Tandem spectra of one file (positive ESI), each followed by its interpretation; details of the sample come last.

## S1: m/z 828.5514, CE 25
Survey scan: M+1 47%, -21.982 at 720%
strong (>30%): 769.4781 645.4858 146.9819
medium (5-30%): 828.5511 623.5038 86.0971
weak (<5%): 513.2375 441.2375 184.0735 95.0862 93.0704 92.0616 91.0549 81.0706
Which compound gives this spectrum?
Likely formula C46H80NO8P ([M+Na]+, ion C46H80NNaO8P+). Class: Glycerophospholipids. It comes off at 8.1 min.
Peaks: 86.0971: C5H12N+; 146.9819: C2H5NaO4P+; 645.4858: C34H71NaO7P+; 828.5511: precursor

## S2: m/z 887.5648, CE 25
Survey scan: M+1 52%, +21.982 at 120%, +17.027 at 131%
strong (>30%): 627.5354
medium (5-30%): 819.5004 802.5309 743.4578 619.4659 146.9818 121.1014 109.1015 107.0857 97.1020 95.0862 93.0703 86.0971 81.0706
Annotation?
Likely formula C47H83O13P ([M+H]+, ion C47H84O13P+). Class: Glycerophospholipids. It comes off at 7.7 min.
Peaks: 81.0706: C6H9+; 93.0703: C7H9+; 95.0862: C7H11+; 97.1020: C7H13+; 107.0857: C8H11+; 109.1015: C8H13+; 121.1014: C9H13+; 627.5354: C41H71O4+

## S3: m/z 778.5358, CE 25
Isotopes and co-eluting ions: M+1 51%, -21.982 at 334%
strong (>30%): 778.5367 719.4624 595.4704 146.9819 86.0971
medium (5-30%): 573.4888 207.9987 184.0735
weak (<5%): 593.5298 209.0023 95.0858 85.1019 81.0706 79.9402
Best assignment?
Likely formula C42H78NO8P ([M+Na]+, ion C42H78NNaO8P+). Class: Glycerophospholipids. It comes off at 7.9 min.
Peaks: 86.0971: C5H12N+; 146.9819: C2H5NaO4P+; 207.9987: C3H8NNaO6P+; 778.5367: precursor

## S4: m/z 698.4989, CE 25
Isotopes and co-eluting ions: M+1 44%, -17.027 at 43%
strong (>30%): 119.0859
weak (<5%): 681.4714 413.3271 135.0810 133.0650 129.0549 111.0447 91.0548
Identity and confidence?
Ion formula probably C42H68NO7+. It comes off at 7.8 min.
Peaks: 119.0859: C9H11+

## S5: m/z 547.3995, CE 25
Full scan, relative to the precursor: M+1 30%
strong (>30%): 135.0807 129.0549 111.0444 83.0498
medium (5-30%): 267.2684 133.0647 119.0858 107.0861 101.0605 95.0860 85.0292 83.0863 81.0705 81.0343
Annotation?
Composition C33H55O6+; not identified further. It comes off at 7.8 min.
Peaks: 81.0343: C5H5O+; 81.0705: C6H9+; 83.0498: C5H7O+; 83.0863: C6H11+; 85.0292: C4H5O2+; 95.0860: C7H11+; 101.0605: C5H9O2+; 107.0861: C8H11+; 111.0444: C6H7O2+; 119.0858: C9H11+; 129.0549: C6H9O3+; 133.0647: C9H9O+; 135.0807: C9H11O+

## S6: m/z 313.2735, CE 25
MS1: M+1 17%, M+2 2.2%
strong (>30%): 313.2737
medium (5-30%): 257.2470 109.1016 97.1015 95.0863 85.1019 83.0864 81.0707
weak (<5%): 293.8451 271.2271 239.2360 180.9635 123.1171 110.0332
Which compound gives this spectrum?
Composition C19H37O3+; not identified further. Class: Glycerolipids. May be an in-source fragment. It comes off at 7.7 min.
Peaks: 81.0707: C6H9+; 83.0864: C6H11+; 85.1019: C6H13+; 95.0863: C7H11+; 97.1015: C7H13+; 109.1016: C8H13+; 123.1171: C9H15+; 271.2271: C16H31O3+ (loss of C3H6); 313.2737: precursor

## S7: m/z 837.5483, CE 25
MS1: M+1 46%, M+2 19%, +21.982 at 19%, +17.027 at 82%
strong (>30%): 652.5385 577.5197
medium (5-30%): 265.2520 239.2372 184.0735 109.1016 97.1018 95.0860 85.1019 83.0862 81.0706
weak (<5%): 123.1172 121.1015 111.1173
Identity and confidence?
Likely formula C43H81O13P ([M+H]+, ion C43H82O13P+). Class: Glycerophospholipids. It comes off at 8.1 min.
Peaks: 81.0706: C6H9+; 83.0862: C6H11+; 85.1019: C6H13+; 95.0860: C7H11+; 97.1018: C7H13+; 109.1016: C8H13+; 121.1015: C9H13+; 123.1172: C9H15+; 239.2372: C16H31O+; 577.5197: C37H69O4+

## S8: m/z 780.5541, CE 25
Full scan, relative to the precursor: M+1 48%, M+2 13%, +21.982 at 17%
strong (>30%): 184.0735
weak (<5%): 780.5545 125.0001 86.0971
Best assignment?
Likely formula C44H78NO8P ([M+H]+, ion C44H79NO8P+). Class: Glycerophospholipids. It comes off at 7.7 min.
Peaks: 86.0971: C5H12N+; 184.0735: C5H15NO4P+; 780.5545: precursor

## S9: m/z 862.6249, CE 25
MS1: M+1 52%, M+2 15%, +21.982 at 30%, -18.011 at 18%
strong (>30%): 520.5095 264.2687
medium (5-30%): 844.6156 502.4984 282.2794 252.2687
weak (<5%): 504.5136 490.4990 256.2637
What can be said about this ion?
C46H87NO13, seen as [M+H]+: Hex2Cer 18:1;O2/16:0. Double-bond positions are not determined. Class: dihexosylceramide. It comes off at 8.1 min.
Peaks: 256.2637: C16H34NO+; 490.4990: C33H64NO+; 520.5095: C34H66NO2+; 844.6156: C46H86NO12+ (loss of H2O)

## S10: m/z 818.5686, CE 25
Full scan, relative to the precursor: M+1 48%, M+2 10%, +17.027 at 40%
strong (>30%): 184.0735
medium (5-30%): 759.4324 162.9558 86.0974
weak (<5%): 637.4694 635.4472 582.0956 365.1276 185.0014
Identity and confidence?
Composition C47H81NO8P+; not identified further. Class: Glycerophospholipids. It comes off at 7.6 min.
Peaks: 86.0974: C5H12N+; 184.0735: C5H15NO4P+

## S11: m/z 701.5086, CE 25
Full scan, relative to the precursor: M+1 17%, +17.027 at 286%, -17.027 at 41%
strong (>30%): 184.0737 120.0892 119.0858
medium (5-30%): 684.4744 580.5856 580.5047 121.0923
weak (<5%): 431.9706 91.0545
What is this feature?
No annotation. It comes off at 7.8 min.

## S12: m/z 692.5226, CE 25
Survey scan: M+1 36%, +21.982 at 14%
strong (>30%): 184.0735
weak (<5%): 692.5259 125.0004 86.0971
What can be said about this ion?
Lipid PC 29:0 (C37H74NO8P, [M+H]+); chains and positions are not fixed. It comes off at 7.7 min.
Peaks: 184.0735: C5H15NO4P+; 692.5259: precursor

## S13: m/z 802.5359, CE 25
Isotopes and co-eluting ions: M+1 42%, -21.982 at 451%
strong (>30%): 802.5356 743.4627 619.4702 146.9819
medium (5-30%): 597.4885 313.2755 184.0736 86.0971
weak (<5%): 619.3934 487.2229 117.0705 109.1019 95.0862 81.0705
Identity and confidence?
Likely formula C44H78NO8P ([M+Na]+, ion C44H78NNaO8P+). Class: Glycerophospholipids. It comes off at 7.7 min.
Peaks: 86.0971: C5H12N+; 146.9819: C2H5NaO4P+; 313.2755: C19H37O3+; 619.4702: C32H69NaO7P+; 802.5356: precursor

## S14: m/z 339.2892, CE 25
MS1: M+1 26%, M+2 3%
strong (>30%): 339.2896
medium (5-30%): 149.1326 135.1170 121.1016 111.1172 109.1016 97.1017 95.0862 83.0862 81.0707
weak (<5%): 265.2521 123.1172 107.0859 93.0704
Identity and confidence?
Composition C21H39O3+; not identified further. Class: Glycerolipids. May be an in-source fragment. It comes off at 7.8 min.
Peaks: 81.0707: C6H9+; 83.0862: C6H11+; 93.0704: C7H9+; 95.0862: C7H11+; 97.1017: C7H13+; 107.0859: C8H11+; 109.1016: C8H13+; 111.1172: C8H15+; 121.1016: C9H13+; 123.1172: C9H15+; 135.1170: C10H15+; 149.1326: C11H17+; 339.2896: precursor

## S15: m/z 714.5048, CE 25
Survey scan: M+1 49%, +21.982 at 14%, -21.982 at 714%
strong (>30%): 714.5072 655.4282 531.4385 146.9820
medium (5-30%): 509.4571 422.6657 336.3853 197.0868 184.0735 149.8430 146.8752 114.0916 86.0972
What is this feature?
Likely formula C37H74NO8P ([M+Na]+, ion C37H74NNaO8P+). Class: Glycerophospholipids. It comes off at 7.6 min.
Peaks: 86.0972: C5H12N+; 114.0916: C6H12NO+; 146.9820: C2H5NaO4P+; 714.5072: precursor

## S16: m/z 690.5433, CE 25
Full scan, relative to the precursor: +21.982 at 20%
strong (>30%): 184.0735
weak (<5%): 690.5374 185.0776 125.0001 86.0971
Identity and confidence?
Composition C38H77NO7P+; not identified further. Class: Glycerophospholipids. It comes off at 8.1 min.
Peaks: 184.0735: C5H15NO4P+

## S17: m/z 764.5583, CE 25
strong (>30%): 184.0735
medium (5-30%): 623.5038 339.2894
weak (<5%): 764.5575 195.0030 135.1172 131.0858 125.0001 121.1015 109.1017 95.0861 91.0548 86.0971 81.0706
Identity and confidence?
Likely formula C44H78NO7P ([M+H]+, ion C44H79NO7P+). Class: Glycerophospholipids. It comes off at 8.1 min.
Peaks: 86.0971: C5H12N+; 184.0735: C5H15NO4P+; 623.5038: C34H72O7P+; 764.5575: precursor

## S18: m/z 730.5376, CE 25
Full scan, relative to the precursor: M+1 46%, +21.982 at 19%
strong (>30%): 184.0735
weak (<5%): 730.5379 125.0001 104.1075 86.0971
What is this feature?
Composition C40H77NO8P+; not identified further. Class: Glycerophospholipids. It comes off at 8.1 min.
Peaks: 86.0971: C5H12N+; 184.0735: C5H15NO4P+; 730.5379: precursor

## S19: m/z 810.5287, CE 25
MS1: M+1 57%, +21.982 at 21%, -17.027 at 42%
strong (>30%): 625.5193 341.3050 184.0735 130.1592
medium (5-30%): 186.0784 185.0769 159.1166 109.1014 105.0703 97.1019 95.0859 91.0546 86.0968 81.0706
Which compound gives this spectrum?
Fragments are those of a phosphatidylserine. Mass fits PS 38:5, C44H76NO10P, as [M+H]+. It comes off at 7.7 min.
Peaks: 81.0706: C6H9+; 91.0546: C7H7+; 95.0859: C7H11+; 97.1019: C7H13+; 105.0703: C8H9+; 109.1014: C8H13+; 130.1592: C8H20N+; 159.1166: C12H15+

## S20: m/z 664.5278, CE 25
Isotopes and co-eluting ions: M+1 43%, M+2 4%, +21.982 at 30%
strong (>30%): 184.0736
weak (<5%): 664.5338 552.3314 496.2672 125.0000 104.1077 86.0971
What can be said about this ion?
Lipid: PC O-28:0 (C36H74NO7P, [M+H]+). It comes off at 7.9 min.
Peaks: 184.0736: C5H15NO4P+; 664.5338: precursor

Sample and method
Acquired on: Thermo Q Exactive Orbitrap
This injection: method: positive ion mode; run type: pooled QC; sample source: Renal cancer cells (RCC4) Factor Value[Ion; material: Renal cancer cells (RCC4)
Title: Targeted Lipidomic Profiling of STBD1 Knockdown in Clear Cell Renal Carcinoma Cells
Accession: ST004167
